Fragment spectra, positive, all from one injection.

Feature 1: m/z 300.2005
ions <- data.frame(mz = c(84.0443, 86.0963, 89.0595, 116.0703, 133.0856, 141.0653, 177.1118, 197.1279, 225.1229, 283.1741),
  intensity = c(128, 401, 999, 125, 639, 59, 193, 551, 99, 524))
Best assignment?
The ion is C12H30NO7+. Eluted at 1.5 min.
Peak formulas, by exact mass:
  89.0595 C4H9O2+
  133.0856 C6H13O3+
  283.1741 C12H27O7+ loss of NH3

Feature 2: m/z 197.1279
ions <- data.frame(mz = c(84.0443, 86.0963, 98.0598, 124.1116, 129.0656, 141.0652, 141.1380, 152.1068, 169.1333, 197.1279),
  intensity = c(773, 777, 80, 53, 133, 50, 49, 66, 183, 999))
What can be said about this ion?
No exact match. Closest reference: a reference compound, C=CC=CC(=O)NCCCCCN ([M+H]+ 183.1492), shifted by +13.9793 (+O -H2). (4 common, 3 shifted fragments) That gives C10H16N2O2 ([M+H]+). The formula is firmer than the structure. Eluted at 1.5 min.
Peak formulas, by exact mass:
  84.0443 C4H6NO+
  86.0963 C5H12N+
  98.0598 C5H8NO+ loss of C5H9NO
  141.0652 C6H9N2O2+ loss of C4H8
  152.1068 C9H14NO+ loss of CH3NO
  169.1333 C9H17N2O+ loss of CO
  197.1279 C10H17N2O2+ precursor

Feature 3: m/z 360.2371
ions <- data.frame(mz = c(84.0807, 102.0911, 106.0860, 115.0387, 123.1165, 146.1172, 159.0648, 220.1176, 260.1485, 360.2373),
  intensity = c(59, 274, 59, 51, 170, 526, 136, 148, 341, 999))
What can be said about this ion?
C18H34NO6+; most likely C18H33NO6 as [M+H]+. No structure assigned. Likely class: Fatty Acyls. Eluted at 1.9 min.
Ranked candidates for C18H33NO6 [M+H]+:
  COC(=O)CCC(=O)OCCOCCN1C(C)(C)CC(O)CC1(C)C (in silico): 0.13
  COC(=O)CCC(=O)OC1CC(C)(C)N(OCC(C)(C)O)C(C)(C)C1: 0.07
  other: 0.80
Peak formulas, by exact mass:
  84.0807 C5H10N+
  102.0911 C5H12NO+
  106.0860 C4H12NO2+
  115.0387 C5H7O3+
  123.1165 C9H15+
  146.1172 C7H16NO2+
  159.0648 C7H11O4+
  220.1176 C9H18NO5+
  260.1485 C12H22NO5+
  360.2373 C18H34NO6+ precursor

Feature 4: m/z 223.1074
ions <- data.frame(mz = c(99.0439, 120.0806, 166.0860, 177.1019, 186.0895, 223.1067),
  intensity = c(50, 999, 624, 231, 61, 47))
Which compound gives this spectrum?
C11H14N2O3, seen as [M+H]+. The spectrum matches Glycyl-L-phenylalanine, NCC(=O)NC(Cc1ccccc1)C(=O)O (MSI level 2). Class: Carboxylic acids and derivatives. Eluted at 0.8 min.
Peak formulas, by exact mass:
  120.0806 C8H10N+ phenylalanine immonium
  166.0860 C9H12NO2+ loss of C2H3NO
  177.1019 C10H13N2O+ loss of CH2O2
  223.1067 C11H15N2O3+ precursor

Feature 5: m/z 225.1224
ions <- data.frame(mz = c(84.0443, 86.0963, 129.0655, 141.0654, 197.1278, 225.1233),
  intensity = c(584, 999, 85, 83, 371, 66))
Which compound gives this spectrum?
The ion is C11H17N2O3+. Likely class: Carboxylic acids and derivatives. Eluted at 1.2 min.
Peak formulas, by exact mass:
  84.0443 C4H6NO+
  86.0963 C5H12N+
  129.0655 C5H9N2O2+ loss of C6H8O
  141.0654 C6H9N2O2+ loss of C5H8O
  197.1278 C10H17N2O2+ loss of CO
  225.1233 C11H17N2O3+ precursor

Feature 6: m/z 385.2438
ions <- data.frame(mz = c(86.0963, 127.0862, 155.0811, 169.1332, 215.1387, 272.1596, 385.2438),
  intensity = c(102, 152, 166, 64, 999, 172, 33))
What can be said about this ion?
C18H33N4O5+; most likely C18H32N4O5 as [M+H]+. No structure assigned. Likely class: Polypeptides. Eluted at 1.9 min.
Ranked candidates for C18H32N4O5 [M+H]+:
  CCC(C)C(N)C(=O)NCC(=O)N1CCCC1C(=O)NC(C(=O)O)C(C)C (in silico): 0.11
  CC(C)CC(N)C(=O)NCC(=O)N1CCCC1C(=O)NC(C(=O)O)C(C)C (in silico): 0.11
  other: 0.78
Peak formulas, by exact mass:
  86.0963 C5H12N+
  127.0862 C6H11N2O+
  155.0811 C7H11N2O2+
  169.1332 C9H17N2O+
  215.1387 C10H19N2O3+
  272.1596 C12H22N3O4+
  385.2438 C18H33N4O5+ precursor

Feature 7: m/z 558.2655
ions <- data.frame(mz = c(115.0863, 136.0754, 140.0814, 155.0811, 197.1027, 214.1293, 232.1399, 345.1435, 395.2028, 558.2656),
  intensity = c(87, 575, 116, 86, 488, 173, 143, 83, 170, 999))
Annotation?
C26H36N7O7+; most likely C26H35N7O7 as [M+H]+. No structure assigned. Likely class: Polypeptides. Eluted at 1.0 min.
Ranked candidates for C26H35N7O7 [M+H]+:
  N=C(N)NCCCC(NC(=O)CN)C(=O)NC(Cc1ccc(O)cc1)C(=O)NC(Cc1ccc(O)cc1)C(=O)O (in silico): 0.13
  other: 0.87
Peak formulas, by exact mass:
  115.0863 C5H11N2O+
  136.0754 C8H10NO+
  140.0814 C6H10N3O+
  155.0811 C7H11N2O2+
  197.1027 C8H13N4O2+
  214.1293 C8H16N5O2+
  232.1399 C8H18N5O3+
  345.1435 C18H21N2O5+
  395.2028 C17H27N6O5+
  558.2656 C26H36N7O7+ precursor

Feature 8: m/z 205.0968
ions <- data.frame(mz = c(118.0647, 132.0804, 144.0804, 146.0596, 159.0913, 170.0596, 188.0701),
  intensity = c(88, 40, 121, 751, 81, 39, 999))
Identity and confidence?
Tryptophan, C11H12N2O2, [M+H]+, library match (level 2). SMILES C(c1c[nH]c2ccccc12)C(N)C(=O)O The isomer O=C(O)CNCc1c[nH]c2ccccc12 fits about as well. Belongs to Indoles and derivatives. Eluted at 0.9 min.
Peak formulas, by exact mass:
  118.0647 C8H8N+ loss of C3H5NO2
  132.0804 C9H10N+ loss of C2H3NO2
  144.0804 C10H10N+ loss of CH3NO2
  146.0596 C9H8NO+ loss of C2H5NO
  159.0913 C10H11N2+ loss of CH2O2
  170.0596 C11H8NO+ loss of H2O + NH3
  188.0701 C11H10NO2+ loss of NH3

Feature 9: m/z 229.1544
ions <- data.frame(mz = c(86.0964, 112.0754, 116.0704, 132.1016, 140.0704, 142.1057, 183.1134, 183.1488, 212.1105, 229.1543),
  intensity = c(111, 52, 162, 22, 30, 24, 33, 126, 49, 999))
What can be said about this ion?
C11H21N2O3+; most likely C11H20N2O3 as [M+H]+. No structure assigned. Likely class: Carboxylic acids and derivatives. Eluted at 0.6 min.
Ranked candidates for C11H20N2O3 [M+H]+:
  Leucylproline, CC(C)CC(N)C(=O)N1CCCC1C(=O)O: 0.05
  Pro-ile, CCC(C)C(NC(=O)C1CCCN1)C(=O)O: 0.04
  H-Ile-Pro-OH, CCC(C)C(N)C(=O)N1CCCC1C(=O)O: 0.04
  other: 0.87
Peak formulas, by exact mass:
  86.0964 C5H12N+
  112.0754 C6H10NO+
  116.0704 C5H10NO2+
  132.1016 C6H14NO2+ loss of C5H7NO
  140.0704 C7H10NO2+ loss of C4H11NO
  183.1488 C10H19N2O+ loss of CH2O2
  229.1543 C11H21N2O3+ precursor

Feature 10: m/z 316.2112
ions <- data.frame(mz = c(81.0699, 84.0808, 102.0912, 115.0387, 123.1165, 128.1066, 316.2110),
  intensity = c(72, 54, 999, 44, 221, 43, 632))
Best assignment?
C16H30NO5+; most likely C16H29NO5 as [M+H]+. No structure assigned. Likely class: Fatty Acyls. Eluted at 1.8 min.
Ranked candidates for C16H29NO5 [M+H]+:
  COC(=O)CCC(=O)OCCN1C(C)(C)CC(O)CC1(C)C: 0.11
  CC1(C)CC(OC(=O)CCCC(=O)O)CC(C)(C)N1CCO (in silico): 0.03
  COC(=O)CCC(=O)OC1CC(C)(C)N(CCO)C(C)(C)C1 (in silico): 0.03
  other: 0.83
Peak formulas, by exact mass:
  81.0699 C6H9+
  84.0808 C5H10N+
  102.0912 C5H12NO+
  115.0387 C5H7O3+
  123.1165 C9H15+
  128.1066 C7H14NO+
  316.2110 C16H30NO5+ precursor

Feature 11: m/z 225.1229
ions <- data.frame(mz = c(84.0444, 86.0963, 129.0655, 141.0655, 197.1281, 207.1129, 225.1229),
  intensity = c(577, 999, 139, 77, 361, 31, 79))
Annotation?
The ion is C11H17N2O3+. Likely class: Carboxylic acids and derivatives. Eluted at 1.6 min.
Peak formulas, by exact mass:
  84.0444 C4H6NO+
  86.0963 C5H12N+
  129.0655 C5H9N2O2+ loss of C6H8O
  141.0655 C6H9N2O2+ loss of C5H8O
  197.1281 C10H17N2O2+ loss of CO
  225.1229 C11H17N2O3+ precursor

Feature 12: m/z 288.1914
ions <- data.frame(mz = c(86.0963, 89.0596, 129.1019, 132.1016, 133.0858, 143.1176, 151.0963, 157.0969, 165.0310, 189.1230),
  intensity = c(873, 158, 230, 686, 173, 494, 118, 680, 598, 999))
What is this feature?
C13H26N3O4+; most likely C13H25N3O4 as [M+H]+. No structure assigned. Likely class: Polypeptides. Eluted at 1.8 min.
Ranked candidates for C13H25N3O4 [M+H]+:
  Val-Gly-Leu, CC(C)CC(NC(=O)CNC(=O)C(N)C(C)C)C(=O)O: 0.23
  Val-Gly-Ile, CCC(C)C(NC(=O)CNC(=O)C(N)C(C)C)C(=O)O: 0.16
  other: 0.61
Peak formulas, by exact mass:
  86.0963 C5H12N+
  89.0596 C4H9O2+
  129.1019 C6H13N2O+
  132.1016 C6H14NO2+
  133.0858 C6H13O3+
  143.1176 C7H15N2O+
  151.0963 C6H15O4+
  157.0969 C7H13N2O2+
  189.1230 C8H17N2O3+ loss of C5H9NO

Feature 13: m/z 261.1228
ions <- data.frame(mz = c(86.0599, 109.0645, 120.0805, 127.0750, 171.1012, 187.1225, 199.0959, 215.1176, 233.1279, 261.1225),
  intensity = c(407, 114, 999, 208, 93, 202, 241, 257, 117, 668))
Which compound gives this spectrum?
The ion is C14H17N2O3+. Likely class: Carboxylic acids and derivatives. Eluted at 1.8 min.
Peak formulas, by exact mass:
  86.0599 C4H8NO+
  109.0645 C7H9O+
  120.0805 C8H10N+
  127.0750 C7H11O2+
  187.1225 C12H15N2+ loss of C2H2O3
  215.1176 C13H15N2O+ loss of CH2O2
  233.1279 C13H17N2O2+ loss of CO
  261.1225 C14H17N2O3+ precursor

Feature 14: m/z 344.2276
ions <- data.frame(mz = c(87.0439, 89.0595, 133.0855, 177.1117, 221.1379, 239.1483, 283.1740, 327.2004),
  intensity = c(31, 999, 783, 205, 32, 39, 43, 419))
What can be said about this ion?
[M+NH4]+ of C14H30O8: heptaethylene glycol, OCCOCCOCCOCCOCCOCCOCCO. Likely class: Organooxygen compounds. Eluted at 1.7 min.
Ranked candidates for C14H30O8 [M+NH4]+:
  heptaethylene glycol, OCCOCCOCCOCCOCCOCCOCCO: 0.96
  other: 0.04
Peak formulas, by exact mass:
  89.0595 C4H9O2+
  133.0855 C6H13O3+
  177.1117 C8H17O4+
  283.1740 C12H27O7+ loss of C2H7NO
  327.2004 C14H31O8+ loss of NH3

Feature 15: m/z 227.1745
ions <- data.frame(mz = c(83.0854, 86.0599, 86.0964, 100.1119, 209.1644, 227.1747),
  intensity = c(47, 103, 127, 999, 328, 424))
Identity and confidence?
The ion is C12H23N2O2+. Eluted at 1.2 min.
Peak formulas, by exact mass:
  83.0854 C6H11+
  86.0599 C4H8NO+
  86.0964 C5H12N+
  100.1119 C6H14N+
  209.1644 C12H21N2O+ loss of H2O
  227.1747 C12H23N2O2+ precursor

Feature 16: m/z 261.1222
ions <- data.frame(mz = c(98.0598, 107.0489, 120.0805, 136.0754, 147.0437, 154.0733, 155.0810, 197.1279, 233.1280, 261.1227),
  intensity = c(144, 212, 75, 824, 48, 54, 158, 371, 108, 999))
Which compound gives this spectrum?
Level 3: C14H16N2O3 | [M+H]+ | cyclo(tyrosyl-prolyl) or isomer | O=C1C(Cc2ccc(O)cc2)N=C(O)C2CCCN12. Compound class: Organic acids and derivatives / Carboxylic acids and derivatives. Eluted at 1.4 min.
Peak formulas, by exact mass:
  98.0598 C5H8NO+
  107.0489 C7H7O+
  136.0754 C8H10NO+
  147.0437 C9H7O2+
  155.0810 C7H11N2O2+
  233.1280 C13H17N2O2+ loss of CO
  261.1227 C14H17N2O3+ precursor

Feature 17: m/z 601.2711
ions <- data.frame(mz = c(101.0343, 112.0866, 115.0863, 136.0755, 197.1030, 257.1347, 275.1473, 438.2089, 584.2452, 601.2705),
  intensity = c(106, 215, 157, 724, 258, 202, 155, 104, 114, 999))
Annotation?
C27H37N8O8+; most likely C27H36N8O8 as [M+H]+. No structure assigned. Likely class: Polypeptides. Eluted at 1.7 min.
Ranked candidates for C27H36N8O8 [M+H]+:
  N=C(N)NCCCC(NC(=O)CNC(N)=O)C(=O)NC(Cc1ccc(O)cc1)C(=O)NC(Cc1ccc(O)cc1)C(=O)O (in silico): 0.17
  other: 0.83
Peak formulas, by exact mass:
  101.0343 C3H5N2O2+
  112.0866 C5H10N3+
  115.0863 C5H11N2O+
  136.0755 C8H10NO+
  197.1030 C8H13N4O2+
  275.1473 C13H23O6+
  438.2089 C18H28N7O6+
  584.2452 C27H34N7O8+ loss of NH3
  601.2705 C27H37N8O8+ precursor

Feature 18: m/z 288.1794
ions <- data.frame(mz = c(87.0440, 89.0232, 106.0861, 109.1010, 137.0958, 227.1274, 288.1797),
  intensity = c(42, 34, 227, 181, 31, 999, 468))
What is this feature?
Best ion formula, uncertain: C14H26NO5+. Another ion of the same compound would help confirm this. Eluted at 1.9 min.
Peak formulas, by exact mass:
  87.0440 C4H7O2+
  106.0861 C4H12NO2+
  109.1010 C8H13+
  227.1274 C12H19O4+ loss of C2H7NO
  288.1797 C14H26NO5+ precursor

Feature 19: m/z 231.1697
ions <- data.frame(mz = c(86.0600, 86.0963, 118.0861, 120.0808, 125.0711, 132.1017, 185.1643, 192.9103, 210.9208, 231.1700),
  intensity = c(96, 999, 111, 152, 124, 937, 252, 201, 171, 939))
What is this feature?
C11H23N2O3+; most likely C11H22N2O3 as [M+H]+. No structure assigned. Likely class: Carboxylic acids and derivatives. Eluted at 1.1 min.
Ranked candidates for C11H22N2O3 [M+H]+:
  Valylleucine, CC(C)CC(NC(=O)C(N)C(C)C)C(=O)O: 0.06
  ValylIsoleucine, CCC(C)C(NC(=O)C(N)C(C)C)C(=O)O: 0.06
  other: 0.88
Peak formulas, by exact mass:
  86.0600 C4H8NO+
  86.0963 C5H12N+
  118.0861 C5H12NO2+
  120.0808 C8H10N+
  125.0711 C6H9N2O+
  132.1017 C6H14NO2+ loss of C5H9NO
  185.1643 C10H21N2O+ loss of CH2O2
  231.1700 C11H23N2O3+ precursor

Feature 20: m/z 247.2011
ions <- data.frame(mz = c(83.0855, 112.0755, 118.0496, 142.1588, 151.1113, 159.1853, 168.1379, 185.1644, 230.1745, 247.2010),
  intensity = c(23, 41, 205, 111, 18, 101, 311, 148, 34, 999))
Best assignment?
C12H27N2O3+; most likely C12H26N2O3 as [M+H]+. No structure assigned. Likely class: Carboxylic acids and derivatives. Eluted at 1.7 min.
Ranked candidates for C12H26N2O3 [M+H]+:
  NCCCCCCCCCNC(=O)OCCO (in silico): 0.13
  other: 0.87
Peak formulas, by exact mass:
  83.0855 C6H11+
  112.0755 C6H10NO+
  118.0496 C4H8NO3+
  142.1588 C9H20N+
  151.1113 C10H15O+ loss of C2H12N2O2
  159.1853 C9H23N2+ loss of C3H4O3
  168.1379 C10H18NO+ loss of C2H9NO2
  185.1644 C10H21N2O+ loss of C2H6O2
  230.1745 C12H24NO3+ loss of NH3
  247.2010 C12H27N2O3+ precursor

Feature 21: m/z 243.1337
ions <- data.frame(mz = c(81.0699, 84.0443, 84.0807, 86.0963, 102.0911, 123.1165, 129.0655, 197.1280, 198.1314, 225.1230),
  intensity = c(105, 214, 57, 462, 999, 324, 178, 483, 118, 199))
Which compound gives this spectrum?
C11H19N2O4+; most likely C11H18N2O4 as [M+H]+. No structure assigned. Likely class: Carboxylic acids and derivatives. Eluted at 1.6 min.
Ranked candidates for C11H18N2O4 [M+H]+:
  CC(C)CC1NC(=O)C(CCC(=O)O)NC1=O: 0.15
  Pyroglutamylleucine, CC(C)CC(NC(=O)C1CCC(=O)N1)C(=O)O: 0.06
  3-(5-butan-2-yl-3,6-dioxopiperazin-2-yl)propanoic acid, CCC(C)C1NC(=O)C(CCC(=O)O)NC1=O: 0.04
  PyroglutamylIsoleucine, CCC(C)C(NC(=O)C1CCC(=O)N1)C(=O)O: 0.03
  other: 0.72
Peak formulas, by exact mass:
  81.0699 C6H9+
  84.0443 C4H6NO+
  84.0807 C5H10N+
  86.0963 C5H12N+
  102.0911 C5H12NO+
  123.1165 C9H15+
  129.0655 C5H9N2O2+
  197.1280 C10H17N2O2+ loss of CH2O2
  225.1230 C11H17N2O3+ loss of H2O

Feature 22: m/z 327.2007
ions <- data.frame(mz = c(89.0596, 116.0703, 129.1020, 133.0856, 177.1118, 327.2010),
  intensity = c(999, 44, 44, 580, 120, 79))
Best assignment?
The ion is C14H31O8+. Likely class: Organooxygen compounds. Eluted at 1.7 min.
Peak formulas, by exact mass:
  89.0596 C4H9O2+
  133.0856 C6H13O3+
  177.1118 C8H17O4+
  327.2010 C14H31O8+ precursor

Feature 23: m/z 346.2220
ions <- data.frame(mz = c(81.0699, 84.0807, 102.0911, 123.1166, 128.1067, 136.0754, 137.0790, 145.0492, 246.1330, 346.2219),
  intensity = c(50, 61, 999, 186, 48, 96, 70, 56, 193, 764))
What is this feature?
C17H32NO6+; most likely C17H31NO6 as [M+H]+. No structure assigned. Eluted at 0.7 min.
Ranked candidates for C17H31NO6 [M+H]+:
  CC1(C)CC(O)CC(C)(C)N1CCOC(=O)CCC(=O)OCCO (in silico): 0.16
  COC(=O)CC(OCCN1C(C)(C)CC(O)CC1(C)C)C(=O)OC: 0.03
  other: 0.81
Peak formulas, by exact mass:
  81.0699 C6H9+
  84.0807 C5H10N+
  102.0911 C5H12NO+
  123.1166 C9H15+
  128.1067 C7H14NO+
  136.0754 C8H10NO+
  145.0492 C6H9O4+
  246.1330 C11H20NO5+
  346.2219 C17H32NO6+ precursor

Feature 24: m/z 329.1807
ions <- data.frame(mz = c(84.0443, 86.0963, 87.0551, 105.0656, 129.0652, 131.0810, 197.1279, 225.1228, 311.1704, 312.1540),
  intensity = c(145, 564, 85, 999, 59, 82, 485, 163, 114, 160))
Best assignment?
C14H25N4O5+; most likely C14H24N4O5 as [M+H]+. No structure assigned. Eluted at 1.0 min.
Ranked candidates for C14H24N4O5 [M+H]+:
  CC(C)CC(NC(=O)C1CCC(=O)N1)C(=O)NC(CO)C(N)=O (in silico): 0.19
  other: 0.81
Peak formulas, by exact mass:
  84.0443 C4H6NO+
  86.0963 C5H12N+
  87.0551 C3H7N2O+
  105.0656 C3H9N2O2+
  129.0652 C5H9N2O2+
  131.0810 C5H11N2O2+
  197.1279 C10H17N2O2+
  225.1228 C11H17N2O3+
  311.1704 C14H23N4O4+ loss of H2O
  312.1540 C14H22N3O5+ loss of NH3

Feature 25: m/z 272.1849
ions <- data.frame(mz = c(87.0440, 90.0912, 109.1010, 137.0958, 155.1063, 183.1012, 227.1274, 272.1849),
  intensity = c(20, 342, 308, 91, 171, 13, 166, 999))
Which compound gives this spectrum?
C14H26NO4+; most likely C14H25NO4 as [M+H]+. No structure assigned. Likely class: Carboxylic acids and derivatives. Eluted at 1.7 min.
Peak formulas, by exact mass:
  87.0440 C4H7O2+
  90.0912 C4H12NO+
  109.1010 C8H13+
  137.0958 C9H13O+
  155.1063 C9H15O2+
  227.1274 C12H19O4+ loss of C2H7N
  272.1849 C14H26NO4+ precursor

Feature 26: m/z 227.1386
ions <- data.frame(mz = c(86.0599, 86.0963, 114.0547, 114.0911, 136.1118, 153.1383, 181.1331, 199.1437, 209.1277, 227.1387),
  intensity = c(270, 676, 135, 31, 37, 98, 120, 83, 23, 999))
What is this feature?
C11H19N2O3+; most likely C11H18N2O3 as [M+H]+. No structure assigned. Likely class: Carboxylic acids and derivatives. Eluted at 1.6 min.
Ranked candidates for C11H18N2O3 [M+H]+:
  CC(C)CC1NC(=O)C2C(O)CCN2C1=O: 0.27
  cyclo(L-Leu-L-4-Hyp), CC(C)CC1NC(=O)C2CC(O)CN2C1=O: 0.12
  cyclo(2-Hydroxy-Pro-Leu), CC(C)CC1NC(=O)C2(O)CCCN2C1=O: 0.09
  CCC(C)C1NC(=O)C2C(O)CCN2C1=O: 0.06
  CC(C)CC1N=C(O)C2CCC(O)N2C1=O: 0.06
  other: 0.40
Peak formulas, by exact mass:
  86.0599 C4H8NO+
  86.0963 C5H12N+
  114.0547 C5H8NO2+
  114.0911 C6H12NO+
  136.1118 C9H14N+ loss of C2H5NO3
  153.1383 C9H17N2+ loss of C2H2O3
  181.1331 C10H17N2O+ loss of CH2O2
  199.1437 C10H19N2O2+ loss of CO
  227.1387 C11H19N2O3+ precursor

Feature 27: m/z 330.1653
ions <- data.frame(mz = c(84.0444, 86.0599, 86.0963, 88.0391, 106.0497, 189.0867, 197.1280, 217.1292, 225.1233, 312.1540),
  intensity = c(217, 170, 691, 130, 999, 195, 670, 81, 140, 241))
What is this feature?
The ion is C14H24N3O6+. Likely class: Carboxylic acids and derivatives. Eluted at 1.5 min.
Ranked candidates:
  Glu-Leu-Ser, CC(C)CC(NC(=O)C(N)CCC(=O)O)C(=O)NC(CO)C(=O)O as [M+H-H2O]+: 0.12
  CC(C)CC(NC(=O)C1CCC(=O)N1)C(=O)NC(CO)C(=O)O as [M+H]+ (in silico): 0.07
  Glu-Ile-Ser, CCC(C)C(NC(=O)C(N)CCC(=O)O)C(=O)NC(CO)C(=O)O as [M+H-H2O]+: 0.04
  other: 0.77
Peak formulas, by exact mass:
  84.0444 C4H6NO+
  86.0599 C4H8NO+
  86.0963 C5H12N+
  88.0391 C3H6NO2+
  106.0497 C3H8NO3+
  189.0867 C7H13N2O4+
  197.1280 C10H17N2O2+
  225.1233 C11H17N2O3+
  312.1540 C14H22N3O5+ loss of H2O

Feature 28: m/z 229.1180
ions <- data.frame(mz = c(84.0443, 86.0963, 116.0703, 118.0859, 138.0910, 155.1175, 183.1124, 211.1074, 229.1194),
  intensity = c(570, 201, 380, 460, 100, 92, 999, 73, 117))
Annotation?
[M+H]+ of C10H16N2O4. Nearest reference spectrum Pyroglutamylvaline, CC(C)C(NC(=O)C1CCC(=O)N1)C(=O)O; the fit is partial, so an isomer is as likely. Compound class: Organic acids and derivatives > Carboxylic acids and derivatives. Eluted at 0.8 min.
Peak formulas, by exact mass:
  84.0443 C4H6NO+
  86.0963 C5H12N+
  116.0703 C5H10NO2+
  118.0859 C5H12NO2+
  138.0910 C8H12NO+ loss of C2H5NO3
  155.1175 C8H15N2O+ loss of C2H2O3
  183.1124 C9H15N2O2+ loss of CH2O2
  211.1074 C10H15N2O3+ loss of H2O
  229.1194 C10H17N2O4+ precursor

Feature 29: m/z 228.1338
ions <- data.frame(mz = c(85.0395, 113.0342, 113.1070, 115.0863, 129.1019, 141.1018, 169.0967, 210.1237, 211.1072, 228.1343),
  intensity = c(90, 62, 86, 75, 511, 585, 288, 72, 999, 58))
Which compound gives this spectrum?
C10H18N3O3+; most likely C10H17N3O3 as [M+H]+. No structure assigned. Likely class: Carboxylic acids and derivatives. Eluted at 0.6 min.
Ranked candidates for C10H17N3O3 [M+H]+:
  Cordycedipeptide A, CCC(C)C1NC(=O)C(CC(N)=O)NC1=O: 0.39
  CC(C)CC1NC(=O)C(CC(N)=O)NC1=O: 0.20
  other: 0.41
Peak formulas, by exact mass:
  85.0395 C3H5N2O+
  113.0342 C4H5N2O2+
  113.1070 C6H13N2+
  115.0863 C5H11N2O+
  129.1019 C6H13N2O+ loss of C4H5NO2
  141.1018 C7H13N2O+ loss of C3H5NO2
  169.0967 C8H13N2O2+ loss of C2H5NO
  210.1237 C10H16N3O2+ loss of H2O
  211.1072 C10H15N2O3+ loss of NH3
  228.1343 C10H18N3O3+ precursor

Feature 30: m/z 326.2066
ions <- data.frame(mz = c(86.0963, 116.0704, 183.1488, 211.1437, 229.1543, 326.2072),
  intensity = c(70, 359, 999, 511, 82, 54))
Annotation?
C16H28N3O4+; most likely C16H27N3O4 as [M+H]+. No structure assigned. Eluted at 1.7 min.
Ranked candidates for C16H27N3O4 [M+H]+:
  Pro-Ile-Pro, CCC(C)C(NC(=O)C1CCCN1)C(=O)N1CCCC1C(=O)O: 0.47
  Pro-Leu-Pro, CC(C)CC(NC(=O)C1CCCN1)C(=O)N1CCCC1C(=O)O: 0.14
  other: 0.39
Peak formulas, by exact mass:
  86.0963 C5H12N+
  116.0704 C5H10NO2+
  183.1488 C10H19N2O+
  211.1437 C11H19N2O2+
  229.1543 C11H21N2O3+ loss of C5H7NO
  326.2072 C16H28N3O4+ precursor

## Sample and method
Source: Homo sapiens
MS platform: Q Exactive
Extract: methanol-water (1:1)
Material: tooth powder
Method: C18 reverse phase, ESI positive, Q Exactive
Clinical group: no disease reported
Dataset: phase2 1000 teeth
Repository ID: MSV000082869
